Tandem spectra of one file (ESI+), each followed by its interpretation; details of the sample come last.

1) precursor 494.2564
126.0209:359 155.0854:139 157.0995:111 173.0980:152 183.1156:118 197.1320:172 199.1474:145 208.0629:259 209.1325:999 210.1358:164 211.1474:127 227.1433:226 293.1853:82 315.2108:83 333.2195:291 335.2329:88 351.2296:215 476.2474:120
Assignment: The ion is C26H40NO6S+. Likely class: Steroids and steroid derivatives. Confidence 0.97. Eluted at 252 s.
Peak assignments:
- 126.0209 C2H8NO3S+
- 155.0854 C12H11+
- 157.0995 C12H13+
- 173.0980 C9H17OS+
- 183.1156 C14H15+
- 197.1320 C15H17+
- 199.1474 C15H19+
- 208.0629 C7H14NO4S+
- 209.1325 C16H17+
- 211.1474 C16H19+
- 333.2195 C24H29O+
- 335.2329 C24H31O+
- 351.2296 C24H31O2+
- 476.2474 C26H38NO5S+
Candidates, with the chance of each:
- CC(CCC(=O)NCCS(=O)(=O)O)C1CCC2C3C(O)CC4=CC(=O)CCC4(C)C3CC(O)C12C as [M+H-H2O]+ (in silico): 0.12
- CC(CCC(=O)NCCS(=O)(=O)O)C1CCC2C3C=CC4=CC(=O)CCC4(C)C3CC(O)C12C as [M+H]+ (in silico): 0.09
- not listed: 0.79

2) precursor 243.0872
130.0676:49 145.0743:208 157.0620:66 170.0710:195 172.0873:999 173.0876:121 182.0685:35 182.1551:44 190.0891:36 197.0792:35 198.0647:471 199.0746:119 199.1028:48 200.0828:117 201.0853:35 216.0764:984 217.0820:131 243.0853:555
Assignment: lumichrome, C12H10N4O2, [M+H]+, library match (level 2). SMILES n1c2cc(C)c(C)cc2nc2[nH]c(=O)[nH]c(=O)c12 A positional isomer or stereoisomer could give the same spectrum. Class: Pteridines and derivatives. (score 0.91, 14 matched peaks). Eluted at 204 s.
Peak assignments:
- 145.0743 C9H9N2+
- 170.0710 C10H8N3+
- 172.0873 C10H10N3+
- 198.0647 C11H8N3O+
- 200.0828 C11H10N3O+
- 216.0764 C11H10N3O2+
- 243.0853 precursor

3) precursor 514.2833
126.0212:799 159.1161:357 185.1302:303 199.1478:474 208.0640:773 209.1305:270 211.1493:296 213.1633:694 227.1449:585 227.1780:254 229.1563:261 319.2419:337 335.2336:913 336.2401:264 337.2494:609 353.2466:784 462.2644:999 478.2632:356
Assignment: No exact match. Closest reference: Taurocholic acid, CC(CCC(O)=NCCS(=O)(=O)O)C1CCC2C3C(O)CC4CC(O)CCC4(C)C3CC(O)C12C ([M+H-H2O]+ 498.2884), shifted by +15.9949 (+O). Ion formula C26H44NO7S+. The scaffold is a hypothesis. Eluted at 243 s.
Peak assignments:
- 126.0212 C2H8NO3S+
- 159.1161 C12H15+
- 185.1302 C14H17+
- 199.1478 C15H19+
- 208.0640 C7H14NO4S+
- 209.1305 C16H17+
- 213.1633 C16H21+
- 227.1780 C17H23+
- 229.1563 C16H21O+
- 335.2336 C24H31O+
- 336.2401 C16H34NO6+
- 337.2494 C24H33O+
- 478.2632 C26H40NO5S+

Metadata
Source given for the study: animalia
MS platform: maXis
Preparation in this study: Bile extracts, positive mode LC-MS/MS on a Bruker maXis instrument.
Method: positive mode LC-MS/MS, maXis
Material: bile
Study: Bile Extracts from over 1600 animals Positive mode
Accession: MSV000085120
